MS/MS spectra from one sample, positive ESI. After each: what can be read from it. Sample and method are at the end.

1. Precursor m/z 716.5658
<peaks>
(252.2663, 21) <C17H34N+>
(264.2663, 100) <C18H34N+>
(265.2696, 20)
(282.2763, 12) <C18H36NO+>
(506.4917, 7) <C33H64NO2+>
(518.4910, 24) <C34H64NO2+>
(519.4938, 10)
(536.5011, 14) <C34H66NO3+>
(537.5049, 6)
(698.5543, 6) <C40H76NO8+ (loss of H2O)>
</peaks>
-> C40H78NO9+; most likely C40H77NO9 as [M+H]+. No structure assigned. Class: Sphingolipids. Elutes at 9.5 min.

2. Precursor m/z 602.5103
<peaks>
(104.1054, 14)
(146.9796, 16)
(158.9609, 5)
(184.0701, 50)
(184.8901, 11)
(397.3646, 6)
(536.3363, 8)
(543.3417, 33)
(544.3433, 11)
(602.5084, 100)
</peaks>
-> No annotation. Elutes at 9.6 min.

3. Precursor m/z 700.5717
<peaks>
(252.2661, 11) <C17H34N+>
(264.2658, 100) <C18H34N+>
(265.2690, 20)
(282.2773, 13) <C18H36NO+>
(502.4942, 5) <C34H64NO+>
(520.5047, 14) <C34H66NO2+>
(521.5076, 6)
(560.4991, 5)
(658.4747, 5)
(682.5577, 5) <C40H76NO7+ (loss of H2O)>
</peaks>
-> Lipid: HexCer 18:1;O2/16:0 (C40H77NO8, [M+H]+). Elutes at 9.7 min.

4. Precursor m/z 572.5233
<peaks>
(252.2668, 13) <C17H34N+>
(264.2661, 50) <C18H34N+>
(265.2532, 19) <C18H33O+>
(282.2766, 100) <C18H36NO+>
(283.2798, 22)
(300.2870, 42) <C18H38NO2+>
(301.2912, 9)
(536.5009, 20) <C34H66NO3+ (loss of 2 H2O)>
(554.5120, 59) <C34H68NO4+ (loss of H2O)>
(555.5142, 28)
</peaks>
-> C34H70NO5+; most likely C34H69NO5 as [M+H]+. No structure assigned. Elutes at 9.8 min.

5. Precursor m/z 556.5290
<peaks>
(252.2665, 41) <C17H34N+>
(253.2708, 16)
(264.2663, 18) <C18H34N+>
(270.2780, 88) <C17H36NO+>
(271.2815, 14)
(312.2867, 21) <C19H38NO2+>
(520.5062, 29) <C34H66NO2+ (loss of 2 H2O)>
(521.5095, 22)
(538.5162, 100) <C34H68NO3+ (loss of H2O)>
(539.5215, 38)
</peaks>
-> C34H70NO4+; most likely C34H69NO4 as [M+H]+. No structure assigned. Elutes at 10.0 min.

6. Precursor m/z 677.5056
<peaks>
(128.0289, 3)
(435.2802, 13) <C22H40N2NaO5+>
(436.2860, 3)
(538.5156, 4) <C34H68NO3+>
(572.4601, 2)
(590.4750, 11)
(591.4783, 4)
(615.5158, 2)
(659.4978, 5) <C37H68N2NaO6+ (loss of H2O)>
(677.5051, 100) <C37H70N2NaO7+ (precursor)>
</peaks>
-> C37H70N2NaO7+; most likely C37H70N2O7 as [M+Na]+. No structure assigned. Elutes at 10.0 min.
Ranked candidates for C37H70N2O7 [M+Na]+: CC(C)CCCCCCCCCCCC(=O)OC(CCCCCCCCCCCC(C)C)CC(=O)NCC(=O)NC(CO)C(=O)O: 0.48; NAGlySer 15:0/17:0, CCCCCCCCCCCCCCC(=O)OC(CCCCCCCC)CCCCCCCC(=O)NCC(=O)NC(CO)C(=O)O: 0.07; CCCC(C)CCCCCCCCCC(CC(=O)NCC(=O)NC(CO)C(=O)O)OC(=O)CCCCCCCCCCCC(C)C: 0.05; not listed: 0.40

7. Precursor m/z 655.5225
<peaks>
(106.0470, 32)
(145.0576, 74)
(233.2237, 35) <C17H29+>
(251.2338, 65) <C17H31O+>
(280.2606, 86) <C18H34NO+>
(308.2552, 100) <C19H34NO2+>
(309.2597, 28)
(326.2658, 39) <C19H36NO3+>
(395.2901, 59) <C22H39N2O4+>
(413.2978, 36) <C22H41N2O5+>
</peaks>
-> C37H71N2O7+; most likely C37H70N2O7 as [M+H]+. No structure assigned. Class: Carboxylic acids and derivatives. Elutes at 10.0 min.
Ranked candidates for C37H70N2O7 [M+H]+: CC(C)CCCCCCCCCCCC(=O)OC(CCCCCCCCCCCC(C)C)CC(=O)NCC(=O)NC(CO)C(=O)O: 0.49; NAGlySer 15:0/17:0, CCCCCCCCCCCCCCC(=O)OC(CCCCCCCC)CCCCCCCC(=O)NCC(=O)NC(CO)C(=O)O: 0.05; not listed: 0.46

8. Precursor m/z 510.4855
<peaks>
(90.9738, 1)
(184.8874, 2)
(228.2343, 1)
(236.2354, 6) <C16H30N+>
(252.2661, 9) <C17H34N+>
(264.2657, 100) <C18H34N+>
(265.2695, 20)
(282.2772, 15) <C18H36NO+>
(283.2747, 4)
(492.4775, 2)
</peaks>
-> [M+H]+ of Cer 18:1;O2/14:0, C32H63NO3 (rule-based lipid annotation). Elutes at 10.0 min.

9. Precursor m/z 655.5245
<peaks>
(106.0479, 22) <C3H8NO3+>
(145.0579, 63) <C5H9N2O3+>
(233.2238, 29) <C17H29+>
(251.2347, 54) <C17H31O+>
(280.2599, 83) <C18H34NO+>
(308.2561, 100) <C19H34NO2+>
(309.2588, 22)
(326.2653, 37) <C19H36NO3+>
(395.2887, 47) <C22H39N2O4+>
(413.2986, 33) <C22H41N2O5+>
</peaks>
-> C37H71N2O7+; most likely C37H70N2O7 as [M+H]+. No structure assigned. Class: Carboxylic acids and derivatives. Elutes at 10.0 min.
Ranked candidates for C37H70N2O7 [M+H]+: CC(C)CCCCCCCCCCCC(=O)OC(CCCCCCCCCCCC(C)C)CC(=O)NCC(=O)NC(CO)C(=O)O: 0.49; NAGlySer 15:0/17:0, CCCCCCCCCCCCCCC(=O)OC(CCCCCCCC)CCCCCCCC(=O)NCC(=O)NC(CO)C(=O)O: 0.05; not listed: 0.46

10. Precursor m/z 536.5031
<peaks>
(250.2518, 4) <C17H32N+>
(252.2654, 11) <C17H34N+>
(253.2695, 3)
(262.2505, 39) <C18H32N+>
(263.2527, 11)
(264.2659, 100) <C18H34N+>
(265.2696, 20)
(280.2599, 7) <C18H34NO+>
(282.2771, 18) <C18H36NO+>
(518.4926, 3)
</peaks>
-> [M+H]+ of Cer 34:2;O2, C34H65NO3 (rule-based lipid annotation). Elutes at 10.1 min.

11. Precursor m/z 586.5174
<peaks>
(90.9733, 8)
(158.9622, 17)
(216.9191, 11)
(226.9454, 10)
(252.2657, 20) <C17H34N+>
(264.2664, 100) <C18H34N+>
(265.2685, 17)
(282.2759, 29) <C18H36NO+>
(545.3504, 7)
(584.5024, 54)
</peaks>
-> C38H68NO3+; most likely C38H67NO3 as [M+H]+. No structure assigned. Elutes at 10.1 min.

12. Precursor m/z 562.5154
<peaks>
(252.2661, 10) <C17H34N+>
(262.2505, 37) <C18H32N+>
(263.2539, 8)
(264.2661, 100) <C18H34N+>
(265.2690, 20)
(280.2620, 4) <C18H34NO+>
(282.2761, 16) <C18H36NO+>
(283.2809, 5)
(544.5048, 4)
(559.5132, 6)
</peaks>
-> Level 3: Cer 36:3;O2 | C36H67NO3 | [M+H]+. Elutes at 10.1 min.

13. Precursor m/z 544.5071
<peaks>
(252.2655, 10) <C17H34N+>
(253.2686, 4)
(262.2482, 5) <C18H32N+>
(263.2552, 2)
(264.2657, 100) <C18H34N+>
(265.2686, 19)
(282.2768, 14) <C18H36NO+>
(283.2774, 4)
(541.5276, 2)
(544.5089, 4) <C36H66NO2+ (precursor)>
</peaks>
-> Level 3: Cer 18:1;O2/18:2 | C36H67NO3 | [M+H-H2O]+. Double-bond positions are not determined. Elutes at 10.2 min.

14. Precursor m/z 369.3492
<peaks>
(105.0678, 24) <C8H9+>
(107.0839, 26) <C8H11+>
(109.0987, 27) <C8H13+>
(119.0842, 32) <C9H11+>
(135.1141, 27) <C10H15+>
(147.1145, 100) <C11H15+>
(149.1292, 26)
(161.1301, 72) <C12H17+>
(175.1463, 44) <C13H19+>
(369.3476, 53) <C27H45+ (precursor)>
</peaks>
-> Ion formula C27H45+; adduct and structure open. May be an in-source fragment. Elutes at 10.3 min.

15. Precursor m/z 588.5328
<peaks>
(252.2666, 15) <C17H34N+>
(264.2662, 100) <C18H34N+>
(265.2678, 21)
(282.2773, 15) <C18H36NO+>
(348.2458, 12)
(570.5227, 8) <C38H68NO2+ (loss of H2O)>
(585.4871, 7)
(586.4420, 6)
(586.5090, 25)
(588.5268, 10) <C38H70NO3+ (precursor)>
</peaks>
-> C38H70NO3+; most likely C38H69NO3 as [M+H]+. No structure assigned. Elutes at 10.4 min.

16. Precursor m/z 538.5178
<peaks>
(200.9497, 3)
(252.2671, 12) <C17H34N+>
(253.2698, 3)
(256.2615, 3)
(264.2668, 100) <C18H34N+>
(265.2692, 24)
(282.2775, 21) <C18H36NO+>
(283.2797, 6)
(284.2910, 3)
(300.2869, 4) <C18H38NO2+>
</peaks>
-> Lipid: Cer 18:1;O2/16:0 (C34H67NO3, [M+H]+). Elutes at 10.5 min.

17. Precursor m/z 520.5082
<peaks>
(82.0635, 2)
(252.2674, 9) <C17H34N+>
(253.2681, 2)
(256.2619, 2)
(264.2665, 100) <C18H34N+>
(265.2691, 23)
(266.2703, 2)
(282.2768, 17) <C18H36NO+>
(283.2813, 2)
(517.3707, 2)
</peaks>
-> Fragments are those of a ceramide. Mass fits Cer 18:1;O2/16:0, C34H67NO3, as [M+H-H2O]+. Elutes at 10.6 min.

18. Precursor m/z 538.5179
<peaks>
(252.2664, 11) <C17H34N+>
(253.2697, 2)
(256.2603, 2)
(264.2665, 100) <C18H34N+>
(265.2699, 22)
(266.2740, 2)
(282.2773, 15) <C18H36NO+>
(283.2814, 4)
(502.4961, 1)
(520.5049, 2)
</peaks>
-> Head-group and chain ions give ceramide: Cer 18:1;O2/16:0, C34H67NO3, [M+H]+. Elutes at 10.6 min.

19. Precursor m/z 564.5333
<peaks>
(252.2665, 11) <C17H34N+>
(253.2683, 2)
(264.2664, 100) <C18H34N+>
(265.2697, 21)
(266.2737, 2)
(282.2770, 16) <C18H36NO+>
(283.2805, 4)
(546.5215, 3)
(547.5250, 2)
(561.5046, 3)
</peaks>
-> Cer 18:1;O2/18:1, C36H69NO3, [M+H]+; ceramide by its class-specific fragments. Elutes at 10.6 min.

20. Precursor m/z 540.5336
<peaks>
(195.0966, 9)
(200.9495, 19)
(264.2667, 100) <C18H34N+>
(265.2710, 23)
(282.2767, 59) <C18H36NO+>
(283.2798, 14)
(284.2943, 24) <C18H38NO+>
(300.2865, 39) <C18H38NO2+>
(538.5881, 12)
(540.5330, 27) <C34H70NO3+ (precursor)>
</peaks>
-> Ion formula C34H70NO3+; adduct and structure open. Elutes at 10.7 min.

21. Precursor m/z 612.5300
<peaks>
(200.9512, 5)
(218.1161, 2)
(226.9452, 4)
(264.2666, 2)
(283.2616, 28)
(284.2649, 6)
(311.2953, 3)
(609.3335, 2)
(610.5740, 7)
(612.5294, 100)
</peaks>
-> Unknown. Elutes at 10.7 min.

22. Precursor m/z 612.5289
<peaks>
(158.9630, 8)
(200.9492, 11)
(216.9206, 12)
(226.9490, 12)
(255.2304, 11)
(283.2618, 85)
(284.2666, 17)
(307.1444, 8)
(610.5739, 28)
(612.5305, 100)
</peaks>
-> Unassigned. Elutes at 10.7 min.

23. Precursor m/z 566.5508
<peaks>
(158.9618, 6)
(226.9491, 16)
(252.2673, 13) <C17H34N+>
(264.2665, 100) <C18H34N+>
(265.2694, 22)
(282.2765, 20) <C18H36NO+>
(283.2821, 4)
(292.2987, 9)
(548.5377, 4) <C36H70NO2+ (loss of H2O)>
(564.6089, 15)
</peaks>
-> C36H71NO3, [M+H]+: Cer 18:1;O2/18:0 or an isomer (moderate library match). Elutes at 11.2 min.

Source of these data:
Species: Mus musculus
Mass spectrometer: maXis
Study design: Fecal metabolomics of mice in a study of how CRTAM modulation affects the balance between gut microbiota and the mucosal immune system, at baseline and during enteric Salmonella infection. Fecal samples were collected from individual mice at several days around infection, alongside extraction blanks.
Health: unhealthy (Salmonella infected)
Material: feces
Time: day 15
Sex: female
Method: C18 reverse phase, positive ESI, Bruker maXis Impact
Treatment: Salmonella infection
Extract: 50% methanol
Project: SEED - Mouse Fecal Samples
Tags: mouse, fecal, CMI, SEED
Repository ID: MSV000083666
